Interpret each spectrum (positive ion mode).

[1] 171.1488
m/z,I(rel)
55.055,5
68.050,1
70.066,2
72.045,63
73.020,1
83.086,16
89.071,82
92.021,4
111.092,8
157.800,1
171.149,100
Likely formula C9H18N2O ([M+H]+, ion C9H19N2O+). (p = 0.92). tR 298 s.
Candidates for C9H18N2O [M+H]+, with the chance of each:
- 3-Cyclohexyl-1,1-dimethylurea, CN(C)C(=O)NC1CCCCC1, p=0.28
- other, p=0.72
Peak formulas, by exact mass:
- m/z 171.149 C9H19N2O+ (precursor)
- m/z 111.092 C6H11N2+
- m/z 89.071 C3H9N2O+
- m/z 83.086 C6H11+
- m/z 72.045 C3H6NO+
- m/z 55.055 C4H7+

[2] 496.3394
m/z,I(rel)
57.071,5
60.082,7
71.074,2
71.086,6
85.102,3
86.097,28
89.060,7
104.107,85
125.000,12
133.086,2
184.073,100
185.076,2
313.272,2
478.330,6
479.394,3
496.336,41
Level 3: LPC 16:0 | C24H50NO7P | [M+H]+. tR 306 s.
Peak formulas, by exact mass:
- m/z 496.336 C24H51NO7P+ (precursor)
- m/z 478.330 C24H49NO6P+
- m/z 184.073 C5H15NO4P+
- m/z 125.000 C2H6O4P+
- m/z 104.107 C5H14NO+
- m/z 86.097 C5H12N+
- m/z 71.086 C5H11+
- m/z 60.082 C3H10N+
- m/z 57.071 C4H9+

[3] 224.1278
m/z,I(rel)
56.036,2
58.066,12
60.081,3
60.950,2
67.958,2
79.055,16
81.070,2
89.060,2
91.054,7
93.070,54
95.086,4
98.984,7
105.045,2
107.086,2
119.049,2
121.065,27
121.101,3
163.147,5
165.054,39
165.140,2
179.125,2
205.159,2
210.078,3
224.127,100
The ion is C12H18NO3+. (p = 1.00). tR 306 s.
Candidates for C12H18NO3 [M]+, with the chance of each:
- tyrosine betaine, C[N+](C)(C)C(Cc1ccc(O)cc1)C(=O)O, p=0.10
- C[N+](C)(C)CC(OC(=O)O)c1ccccc1 (in silico), p=0.05
- other, p=0.85
Peak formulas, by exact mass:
- m/z 224.127 C12H18NO3+ (precursor)
- m/z 165.054 C9H9O3+
- m/z 121.101 C9H13+
- m/z 121.065 C8H9O+
- m/z 95.086 C7H11+
- m/z 93.070 C7H9+
- m/z 91.054 C7H7+
- m/z 81.070 C6H9+
- m/z 79.055 C6H7+
- m/z 60.081 C3H10N+
- m/z 58.066 C3H8N+

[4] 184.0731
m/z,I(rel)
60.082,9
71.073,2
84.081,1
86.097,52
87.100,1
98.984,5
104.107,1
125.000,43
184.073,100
The ion is C5H15NO4P+. (p = 1.00). tR 298 s.
Peak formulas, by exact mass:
- m/z 184.073 C5H15NO4P+ (precursor)
- m/z 125.000 C2H6O4P+
- m/z 98.984 H4O4P+
- m/z 86.097 C5H12N+
- m/z 60.082 C3H10N+

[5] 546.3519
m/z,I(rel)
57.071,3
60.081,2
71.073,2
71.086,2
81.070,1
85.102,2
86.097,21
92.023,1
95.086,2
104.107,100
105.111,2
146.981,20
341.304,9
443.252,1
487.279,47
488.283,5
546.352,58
The ion is C26H54NNaO7P+. (p = 1.00). tR 299 s.
Peak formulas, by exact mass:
- m/z 546.352 C26H54NNaO7P+ (precursor)
- m/z 146.981 C2H5NaO4P+
- m/z 104.107 C5H14NO+
- m/z 86.097 C5H12N+

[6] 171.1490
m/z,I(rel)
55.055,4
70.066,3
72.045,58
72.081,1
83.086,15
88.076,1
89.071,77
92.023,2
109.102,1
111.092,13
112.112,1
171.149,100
Likely formula C9H18N2O ([M+H]+, ion C9H19N2O+). (p = 0.92). tR 307 s.
Candidates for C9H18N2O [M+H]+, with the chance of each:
- 3-Cyclohexyl-1,1-dimethylurea, CN(C)C(=O)NC1CCCCC1, p=0.28
- other, p=0.72
Peak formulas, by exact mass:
- m/z 171.149 C9H19N2O+ (precursor)
- m/z 111.092 C6H11N2+
- m/z 89.071 C3H9N2O+
- m/z 83.086 C6H11+
- m/z 72.045 C3H6NO+
- m/z 70.066 C4H8N+
- m/z 55.055 C4H7+

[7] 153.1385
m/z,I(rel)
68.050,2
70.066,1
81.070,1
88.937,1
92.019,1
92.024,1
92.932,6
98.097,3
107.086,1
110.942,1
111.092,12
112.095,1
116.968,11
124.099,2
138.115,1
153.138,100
The ion is C9H17N2+. (p = 0.99). tR 312 s.
Peak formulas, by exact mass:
- m/z 153.138 C9H17N2+ (precursor)
- m/z 111.092 C6H11N2+
- m/z 107.086 C8H11+
- m/z 98.097 C6H12N+
- m/z 81.070 C6H9+
- m/z 70.066 C4H8N+
- m/z 68.050 C4H6N+

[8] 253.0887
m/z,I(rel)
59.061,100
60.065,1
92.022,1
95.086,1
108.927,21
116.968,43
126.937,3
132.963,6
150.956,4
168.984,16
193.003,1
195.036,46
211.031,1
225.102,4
No confident match or formula. tR 307 s.

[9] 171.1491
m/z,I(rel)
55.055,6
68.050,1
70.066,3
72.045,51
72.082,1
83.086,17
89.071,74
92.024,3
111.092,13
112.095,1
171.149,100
Likely formula C9H18N2O ([M+H]+, ion C9H19N2O+). (p = 0.92). tR 316 s.
Candidates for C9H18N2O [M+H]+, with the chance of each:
- 3-Cyclohexyl-1,1-dimethylurea, CN(C)C(=O)NC1CCCCC1, p=0.28
- other, p=0.72
Peak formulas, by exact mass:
- m/z 171.149 C9H19N2O+ (precursor)
- m/z 111.092 C6H11N2+
- m/z 89.071 C3H9N2O+
- m/z 83.086 C6H11+
- m/z 72.045 C3H6NO+
- m/z 70.066 C4H8N+
- m/z 55.055 C4H7+

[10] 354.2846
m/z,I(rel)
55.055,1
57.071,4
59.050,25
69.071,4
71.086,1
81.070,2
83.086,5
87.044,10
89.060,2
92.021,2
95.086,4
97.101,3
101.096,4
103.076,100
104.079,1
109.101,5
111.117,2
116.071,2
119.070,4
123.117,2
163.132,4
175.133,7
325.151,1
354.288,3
Likely formula C17H36O6 ([M+NH4]+, ion C17H40NO6+). Class: Organooxygen compounds. (p = 0.94). tR 306 s.
Candidates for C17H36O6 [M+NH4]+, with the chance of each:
- CCCCOCCOCCOCOCCOCCOCCCC, p=0.42
- other, p=0.58
Peak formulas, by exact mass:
- m/z 354.288 C17H40NO6+ (precursor)
- m/z 175.133 C9H19O3+
- m/z 109.101 C8H13+
- m/z 103.076 C5H11O2+
- m/z 101.096 C6H13O+
- m/z 87.044 C4H7O2+
- m/z 83.086 C6H11+
- m/z 69.071 C5H9+
- m/z 59.050 C3H7O+
- m/z 57.071 C4H9+

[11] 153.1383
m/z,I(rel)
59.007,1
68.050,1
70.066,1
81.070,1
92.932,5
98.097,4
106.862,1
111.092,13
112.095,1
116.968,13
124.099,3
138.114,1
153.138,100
The ion is C9H17N2+. (p = 0.99). tR 303 s.
Peak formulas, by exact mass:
- m/z 153.138 C9H17N2+ (precursor)
- m/z 111.092 C6H11N2+
- m/z 98.097 C6H12N+
- m/z 81.070 C6H9+
- m/z 70.066 C4H8N+
- m/z 68.050 C4H6N+

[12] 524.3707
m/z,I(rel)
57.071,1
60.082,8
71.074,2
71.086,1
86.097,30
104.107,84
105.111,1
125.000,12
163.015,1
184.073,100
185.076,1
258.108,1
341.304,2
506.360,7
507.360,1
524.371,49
lysophosphatidylcholine; LPC 18:0; C26H54NO7P; [M+H]+. tR 299 s.
Peak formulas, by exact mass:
- m/z 524.371 C26H55NO7P+ (precursor)
- m/z 184.073 C5H15NO4P+
- m/z 125.000 C2H6O4P+
- m/z 104.107 C5H14NO+
- m/z 86.097 C5H12N+
- m/z 60.082 C3H10N+

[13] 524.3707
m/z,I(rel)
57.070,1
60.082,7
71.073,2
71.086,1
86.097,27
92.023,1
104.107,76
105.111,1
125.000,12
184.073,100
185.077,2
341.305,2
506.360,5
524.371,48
lysophosphatidylcholine; LPC 18:0; C26H54NO7P; [M+H]+. tR 308 s.
Peak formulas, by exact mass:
- m/z 524.371 C26H55NO7P+ (precursor)
- m/z 184.073 C5H15NO4P+
- m/z 125.000 C2H6O4P+
- m/z 104.107 C5H14NO+
- m/z 86.097 C5H12N+
- m/z 60.082 C3H10N+

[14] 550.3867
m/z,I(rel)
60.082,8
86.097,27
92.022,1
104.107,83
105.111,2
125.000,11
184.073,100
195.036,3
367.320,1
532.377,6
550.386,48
Lipid: LPC 20:1 (C28H56NO7P, [M+H]+). tR 314 s.
Peak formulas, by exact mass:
- m/z 550.386 C28H57NO7P+ (precursor)
- m/z 532.377 C28H55NO6P+
- m/z 184.073 C5H15NO4P+
- m/z 125.000 C2H6O4P+
- m/z 104.107 C5H14NO+
- m/z 86.097 C5H12N+
- m/z 60.082 C3H10N+

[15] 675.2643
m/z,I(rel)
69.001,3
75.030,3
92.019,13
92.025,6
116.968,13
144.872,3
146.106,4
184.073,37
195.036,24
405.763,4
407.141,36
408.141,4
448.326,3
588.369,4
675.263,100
Unassigned. tR 315 s.

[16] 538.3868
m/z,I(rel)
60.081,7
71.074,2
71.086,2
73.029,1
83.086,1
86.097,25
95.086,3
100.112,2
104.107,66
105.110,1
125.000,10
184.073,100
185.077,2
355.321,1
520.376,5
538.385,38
Level 3: LPC 19:0 | C27H56NO7P | [M+H]+. Branching and the place of the chain on the backbone are not determined. tR 317 s.
Peak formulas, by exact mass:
- m/z 538.385 C27H57NO7P+ (precursor)
- m/z 184.073 C5H15NO4P+
- m/z 125.000 C2H6O4P+
- m/z 104.107 C5H14NO+
- m/z 86.097 C5H12N+
- m/z 60.081 C3H10N+

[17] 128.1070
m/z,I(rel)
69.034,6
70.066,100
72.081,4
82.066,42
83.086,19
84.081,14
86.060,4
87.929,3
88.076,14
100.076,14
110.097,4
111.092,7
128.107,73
The ion is C7H14NO+. (p = 0.99). tR 307 s.
Peak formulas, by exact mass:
- m/z 128.107 C7H14NO+ (precursor)
- m/z 110.097 C7H12N+
- m/z 100.076 C5H10NO+
- m/z 88.076 C4H10NO+
- m/z 84.081 C5H10N+
- m/z 83.086 C6H11+
- m/z 82.066 C5H8N+
- m/z 72.081 C4H10N+
- m/z 70.066 C4H8N+
- m/z 69.034 C4H5O+

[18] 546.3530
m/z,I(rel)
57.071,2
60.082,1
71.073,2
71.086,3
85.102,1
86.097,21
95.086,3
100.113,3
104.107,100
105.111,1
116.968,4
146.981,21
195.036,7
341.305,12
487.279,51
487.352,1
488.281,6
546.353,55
LPC 18:0, C26H54NO7P, [M+Na]+ (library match). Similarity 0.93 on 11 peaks. tR 317 s.
Peak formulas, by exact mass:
- m/z 546.353 C26H54NNaO7P+ (precursor)
- m/z 146.981 C2H5NaO4P+
- m/z 104.107 C5H14NO+
- m/z 95.086 C7H11+
- m/z 86.097 C5H12N+
- m/z 85.102 C6H13+
- m/z 71.086 C5H11+
- m/z 60.082 C3H10N+
- m/z 57.071 C4H9+

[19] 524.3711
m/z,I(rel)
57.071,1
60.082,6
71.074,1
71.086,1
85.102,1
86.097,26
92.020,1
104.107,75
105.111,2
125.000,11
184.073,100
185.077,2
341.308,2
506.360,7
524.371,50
LPC 18:0, C26H54NO7P, [M+H]+; lysophosphatidylcholine by its class-specific fragments. tR 317 s.
Peak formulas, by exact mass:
- m/z 524.371 C26H55NO7P+ (precursor)
- m/z 184.073 C5H15NO4P+
- m/z 125.000 C2H6O4P+
- m/z 104.107 C5H14NO+
- m/z 86.097 C5H12N+
- m/z 60.082 C3H10N+

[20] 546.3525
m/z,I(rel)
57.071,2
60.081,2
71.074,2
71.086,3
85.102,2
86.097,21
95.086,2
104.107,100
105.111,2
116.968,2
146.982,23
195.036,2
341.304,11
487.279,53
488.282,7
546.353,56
The ion is C26H54NNaO7P+. Class: Glycerophospholipids. (p = 1.00). tR 308 s.
Peak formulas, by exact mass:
- m/z 546.353 C26H54NNaO7P+ (precursor)
- m/z 146.982 C2H5NaO4P+
- m/z 104.107 C5H14NO+
- m/z 86.097 C5H12N+

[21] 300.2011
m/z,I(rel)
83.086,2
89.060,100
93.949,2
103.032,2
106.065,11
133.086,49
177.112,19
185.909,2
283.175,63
[M+NH4]+ of C12H26O7: Hexaethylene glycol, OCCOCCOCCOCCOCCOCCO. Class: Organooxygen compounds. (p = 0.93). tR 301 s.
Candidates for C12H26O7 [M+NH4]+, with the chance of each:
- Hexaethylene glycol, OCCOCCOCCOCCOCCOCCO, p=0.93
- other, p=0.07
Peak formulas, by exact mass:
- m/z 133.086 C6H13O3+
- m/z 89.060 C4H9O2+

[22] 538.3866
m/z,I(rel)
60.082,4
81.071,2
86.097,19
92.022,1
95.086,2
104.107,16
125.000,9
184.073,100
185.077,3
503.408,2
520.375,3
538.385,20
lysophosphatidylcholine; LPC 19:0; C27H56NO7P; [M+H]+. tR 306 s.
Peak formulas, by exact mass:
- m/z 538.385 C27H57NO7P+ (precursor)
- m/z 184.073 C5H15NO4P+
- m/z 125.000 C2H6O4P+
- m/z 104.107 C5H14NO+
- m/z 86.097 C5H12N+

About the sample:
Mass spectrometer: Q-Exactive MS
Study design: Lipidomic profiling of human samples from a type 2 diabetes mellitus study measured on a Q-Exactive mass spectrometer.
Run type: pooled QC
Title: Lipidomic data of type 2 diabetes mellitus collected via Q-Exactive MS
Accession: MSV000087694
